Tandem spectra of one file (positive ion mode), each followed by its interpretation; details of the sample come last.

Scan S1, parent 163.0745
51.029 7
57.073 4
77.040 52 C6H5+ loss of C4H6O2
79.055 3
102.969 15
103.093 7
105.033 86 C7H5O+ loss of C3H6O
147.081 9
163.076 100 C10H11O2+ (precursor)
Assignment: Composition C10H11O2+; not identified further. (p = 1.00). Retention time: 1.0 min.
Possible structures (probability): Allyl benzoate, C=CCOC(=O)c1ccccc1 as [M+H]+ 0.32; Benzoylacetone, CC(=O)CC(=O)c1ccccc1 as [M+H]+ 0.07; cyclopropyl benzoate, O=C(OC1CC1)c1ccccc1 as [M+H]+ 0.04; 3-hydroxypropyl benzoate, O=C(OCCCO)c1ccccc1 as [M+H-H2O]+ 0.03; 2-hydroxypropyl benzoate, CC(O)COC(=O)c1ccccc1 as [M+H-H2O]+ 0.03; none of these 0.51

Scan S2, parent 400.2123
88.077 18
88.113 18
100.114 12
119.086 26 C9H11+
120.086 8
133.065 99 C9H9O+
155.045 7
159.124 18
169.101 25 C13H13+
187.113 36 C13H15O+
233.119 100 C14H17O3+ loss of C9H13NO2
249.108 21
271.153 18 C14H23O5+ loss of C9H7N
300.161 13 C18H22NO3+ loss of C5H8O2
337.186 50
340.007 11
365.298 17
383.188 31 C23H27O5+ loss of NH3
Assignment: Composition C23H30NO5+; not identified further. (p = 0.99). Retention time: 1.1 min.

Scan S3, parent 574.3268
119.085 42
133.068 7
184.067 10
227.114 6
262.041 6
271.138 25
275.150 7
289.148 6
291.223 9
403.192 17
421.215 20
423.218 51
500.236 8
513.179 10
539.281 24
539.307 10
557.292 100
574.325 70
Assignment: No annotation. Retention time: 1.7 min.

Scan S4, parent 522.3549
86.098 2
104.109 10
125.001 2 C2H6O4P+
166.064 1
184.074 40
258.111 1
339.293 3
445.274 1
504.347 21 C26H51NO6P+ loss of H2O
520.694 1
522.356 100 C26H53NO7P+ (precursor)
Assignment: Composition C26H53NO7P+; not identified further. (p = 1.00). Retention time: 1.8 min.

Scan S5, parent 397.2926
69.038 1
88.115 2
107.089 1
119.086 17 C9H11+
133.063 1
135.081 3 C9H11O+
181.065 1
207.100 3
256.966 3
263.133 4
267.120 1
315.236 3
337.190 4
397.296 100 C21H42NaO5+ (precursor)
Assignment: C21H42NaO5+; most likely C21H42O5 as [M+Na]+. No structure assigned. Another ion of the same compound would help confirm this. (p = 0.92). Retention time: 2.5 min.

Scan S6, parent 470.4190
55.059 5
83.087 7 C6H11+
88.078 1
88.115 3
100.114 72 C6H14N+
257.110 4
369.238 2
383.319 6 C23H43O4+ loss of C5H13N
393.262 2
417.377 8 C28H49O2+ loss of 2 H2O + NH3
425.315 12
435.385 12 C28H51O3+ loss of H2O + NH3
453.357 3
453.381 10
470.425 100 C28H56NO4+ (precursor)
Assignment: Composition C28H56NO4+; not identified further. (p = 0.96). Retention time: 3.5 min.
Possible structures for C28H55NO4 [M+H]+ (probability): CCCCCCCCCCCCCCCCCCOC(=O)C(CC(C)C)N(C)C(=O)OCC 0.05; CCCCCCCCCCCCCCCCCOC(=O)C(CC(C)C)N(C)C(=O)OCCC 0.05; CCCCCCCCCCCCCCCOC(=O)C(CC(C)C)N(C)C(=O)OCC(C)(C)C 0.05; CCCCCCCCCCCCCCCCOC(=O)C(CC(C)C)N(C)C(=O)OCC(C)C 0.05; CCCCCCCCCCCCCCCCOC(=O)C(CC(C)C)N(C)C(=O)OCCCC 0.04; none of these 0.76

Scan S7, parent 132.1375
55.040 2
58.066 10 C3H8N+ loss of C4H10O
58.078 2
62.931 5
73.037 4
74.069 3
86.097 74 C5H12N+ loss of C2H6O
90.091 11 C4H12NO+ loss of C3H6
100.111 4
114.125 5
115.086 14
115.135 8
132.138 100 C7H18NO+ (precursor)
Assignment: C7H18NO+; most likely C7H17NO as [M+H]+. No structure assigned. Likely class: Organonitrogen compounds. (p = 0.90). Retention time: 5.0 min.

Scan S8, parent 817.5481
179.107 9 C11H15O2+
184.073 2 C7H10N3O3+
219.175 41 C15H23O+
235.169 2 C15H23O2+
632.335 2
688.395 3 C40H54N3O7+ loss of C8H19N
730.534 1
744.459 11 C44H62N3O7+ loss of C4H11N
758.561 2
759.566 15
800.518 1
817.548 100 C48H73N4O7+ (precursor)
Assignment: Composition C48H73N4O7+; not identified further. (p = 0.94). Retention time: 5.7 min.
Possible structures for C48H69N3O7 [M+NH4]+ (probability): CC(C)(C)c1cc(Cn2c(=O)n(Cc3cc(C(C)(C)C)c(O)c(C(C)(C)C)c3)c(=O)n(Cc3cc(C(C)(C)C)c(O)c(C(C)(C)CO)c3)c2=O)cc(C(C)(C)C)c1O (in silico) 0.08; CC(C)(C)c1cc(Cn2c(=O)n(Cc3cc(C(C)(C)C)c(O)c(C(C)(C)C)c3)c(=O)n(Cc3cc(C(C)(C)C)c(O)c(C(C)(C)C)c3O)c2=O)cc(C(C)(C)C)c1O (in silico) 0.06; none of these 0.86

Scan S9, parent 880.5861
184.072 7 C5H15NO4P+
520.517 2
521.510 4
603.536 100 C39H71O4+
780.553 28
781.558 26 C41H82O11P+ loss of C4H5NO2
845.625 5
863.557 15
863.630 5
880.584 62 C45H87NO13P+ (precursor)
Assignment: Composition C45H87NO13P+; not identified further. Likely class: Glycerophospholipids. (p = 0.99). Retention time: 5.8 min.

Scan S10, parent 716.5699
184.074 15
185.077 2
252.269 3 C17H34N+
264.270 16 C18H34N+
282.282 2
506.497 5 C33H64NO2+
518.495 17 C34H64NO2+ loss of C6H14O7
520.505 4
536.507 24 C34H66NO3+ loss of C6H12O6
554.512 3 C34H68NO4+ loss of C6H10O5
573.481 2
574.489 3
575.494 17 C33H67O7+ loss of C7H11NO2
601.522 1
698.553 63 C40H76NO8+ loss of H2O
716.564 100 C40H78NO9+ (precursor)
Assignment: C40H78NO9+; most likely C40H77NO9 as [M+H]+. No structure assigned. Likely class: Sphingolipids. (p = 0.99). Retention time: 5.9 min.

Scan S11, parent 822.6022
184.074 14 C5H15NO4P+
764.558 12 C44H79NO7P+ loss of C3H6O
806.571 1 C46H81NO8P+ loss of CH4
815.553 1
816.569 1
822.600 100 C47H85NO8P+ (precursor)
Assignment: Precursor ion composition C47H85NO8P+; no structure assigned. Retention time: 6.1 min.

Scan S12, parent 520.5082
236.238 6 C16H30N+
252.270 6 C17H34N+
264.269 79 C18H34N+
282.280 10 C18H36NO+
502.490 2
503.313 2
520.507 100 C34H66NO2+ (precursor)
Assignment: Composition C34H66NO2+; not identified further. Likely class: Sphingolipids. (p = 1.00). Retention time: 6.8 min.

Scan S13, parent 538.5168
236.239 7
252.269 7 C17H34N+
264.268 75 C18H34N+
282.278 8 C18H36NO+
490.499 2 C33H64NO+ loss of CH4O2
502.498 9 C34H64NO+ loss of 2 H2O
505.103 3
520.508 100 C34H66NO2+ loss of H2O
538.518 20 C34H68NO3+ (precursor)
Assignment: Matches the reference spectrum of Cer 18:1;O2/16:0: C34H67NO3, ion [M+H]+. Retention time: 6.8 min.

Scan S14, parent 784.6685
184.073 5
264.269 21 C18H34N+
282.279 2
586.591 13 C40H76NO+ loss of C6H14O7
588.608 2
604.603 47 C40H78NO2+ loss of C6H12O6
622.609 7 C40H80NO3+ loss of C6H10O5
766.655 100 C46H88NO7+ loss of H2O
784.662 51 C46H90NO8+ (precursor)
Assignment: Composition C46H90NO8+; not identified further. Likely class: Sphingolipids. (p = 1.00). Retention time: 7.9 min.

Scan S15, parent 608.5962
224.240 4
236.237 31 C16H30N+
250.255 10 C17H32N+
254.247 4
268.265 2
560.579 3
572.572 8 C39H74NO+ loss of 2 H2O
590.587 100 C39H76NO2+ loss of H2O
608.594 23 C39H78NO3+ (precursor)
Assignment: Composition C39H78NO3+; not identified further. Likely class: Sphingolipids. (p = 1.00). Retention time: 8.2 min.

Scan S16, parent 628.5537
100.113 4
239.236 1
262.255 1
309.282 1
313.273 2 C19H37O3+
327.255 6 C19H35O4+
355.285 37 C21H39O4+
383.315 20 C23H43O4+
411.348 10 C25H47O4+
439.380 4 C27H51O4+ loss of C10H23NO2
467.413 13 C29H55O4+ loss of C8H19NO2
495.442 6 C31H59O4+ loss of C6H15NO2
523.473 18 C33H63O4+ loss of C4H11NO2
551.504 5 C35H67O4+ loss of C2H7NO2
593.549 10
611.559 1
628.554 100 C37H74NO6+ (precursor)
Assignment: Composition C37H74NO6+; not identified further. (p = 1.00). Retention time: 8.3 min.

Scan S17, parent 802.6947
184.072 5
503.408 4 C32H55O4+
505.424 6 C32H57O4+
507.443 7 C32H59O4+
520.509 4 C34H66NO2+
522.523 11 C34H68NO2+
538.519 1 C34H68NO3+
540.534 3 C34H70NO3+
543.450 2
545.454 4 C35H61O4+
559.476 2 C36H63O4+
571.470 1 C37H63O4+
599.504 2 C39H67O4+
601.524 6 C39H69O4+
767.646 1
784.754 6
785.669 3 C50H89O6+ loss of NH3
802.691 100 C50H92NO6+ (precursor)
Assignment: Level 4: C50H92NO6+. Retention time: 9.5 min.

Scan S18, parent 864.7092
519.441 15 C33H59O4+
543.442 20 C35H59O4+
545.455 7 C35H61O4+
549.487 7 C35H65O4+
551.503 11 C35H67O4+
565.484 100 C35H65O5+
567.438 5 C37H59O4+
577.520 74 C37H69O4+
591.500 91 C37H67O5+
593.518 6 C37H69O5+
597.491 5 C39H65O4+
599.502 10 C39H67O4+
619.527 5 C39H71O5+
759.755 6
777.751 4
787.674 4
847.673 12
847.735 32
Assignment: Tentative composition C55H94NO6+. Retention time: 9.5 min.

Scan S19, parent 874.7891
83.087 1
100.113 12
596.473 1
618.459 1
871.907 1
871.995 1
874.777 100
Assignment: Composition C55H104NO6+; not identified further. (p = 0.98). Retention time: 9.8 min.

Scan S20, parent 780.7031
479.408 2 C30H55O4+
481.427 18 C30H57O4+
493.426 5 C31H57O4+
495.441 5 C31H59O4+
507.443 15 C32H59O4+
509.458 6 C32H61O4+
521.458 10 C33H61O4+
523.475 9 C33H63O4+
535.475 9 C34H63O4+
537.487 5 C34H65O4+
549.488 4 C35H65O4+
563.509 8 C36H67O4+
577.520 6 C37H69O4+
591.537 5 C38H71O4+ loss of C10H23NO2
597.487 2
721.478 3
745.626 6
780.708 100 C48H94NO6+ (precursor)
Assignment: C48H94NO6+; most likely C48H90O6 as [M+NH4]+. No structure assigned. (p = 0.99). Retention time: 9.9 min.

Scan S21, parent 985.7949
88.078 16
88.113 34 C5H14N+
619.487 10 C40H63N2O3+
621.495 8 C40H65N2O3+
639.495 7
849.704 9
900.711 100 C58H94NO6+ loss of C5H11N
903.722 17
908.606 5
925.681 60
925.727 46 C61H97O6+ loss of C2H8N2
926.683 12
927.703 18
927.744 10 C61H99O6+ loss of C2H6N2
927.767 7
941.725 10
Assignment: Composition C63H105N2O6+; not identified further. Another ion of the same compound would help confirm this. (p = 0.96). Retention time: 9.9 min.

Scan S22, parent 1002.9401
100.113 1
575.505 2 C37H67O4+
603.534 15 C39H71O4+
631.569 1
701.643 4 C46H85O4+
703.659 23 C46H87O4+
705.677 6 C46H89O4+
729.678 2 C48H89O4+
985.916 1
1002.942 100 C64H124NO6+ (precursor)
Assignment: triacylglycerol; TG 61:2; C64H120O6; [M+NH4]+. Retention time: 11.7 min.

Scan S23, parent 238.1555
84.082 17 C5H10N+ loss of C7H10N2O2
87.046 3
88.113 22 C5H14N+ loss of C7H6N2O2
95.026 4
98.976 3
112.052 10
127.087 5 C6H11N2O+ loss of C6H9NO
137.034 7 C6H5N2O2+ loss of C6H15N
137.072 4 C7H9N2O+ loss of C5H11NO
154.062 9 C6H8N3O2+ loss of C6H12
154.097 11 C7H12N3O+ loss of C5H8O
155.080 7
165.090 4
179.082 9 C9H11N2O2+ loss of C3H9N
196.108 19 C9H14N3O2+ loss of C3H6
196.146 37 C10H18N3O+ loss of C2H2O
221.154 11
238.156 100 C12H20N3O2+ (precursor)
Assignment: Tentative composition C12H20N3O2+. Another ion of the same compound would help confirm this. (p = 0.59). Retention time: 15.0 min.

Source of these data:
Species: Homo sapiens
Study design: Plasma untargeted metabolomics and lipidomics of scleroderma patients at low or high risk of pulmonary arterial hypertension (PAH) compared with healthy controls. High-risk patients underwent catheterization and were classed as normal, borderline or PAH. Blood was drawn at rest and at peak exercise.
This injection: method: reversed-phase LC-MS, positive mode, QTOF; clinical group: healthy control; treatment: peak exercise; material: plasma
Dataset: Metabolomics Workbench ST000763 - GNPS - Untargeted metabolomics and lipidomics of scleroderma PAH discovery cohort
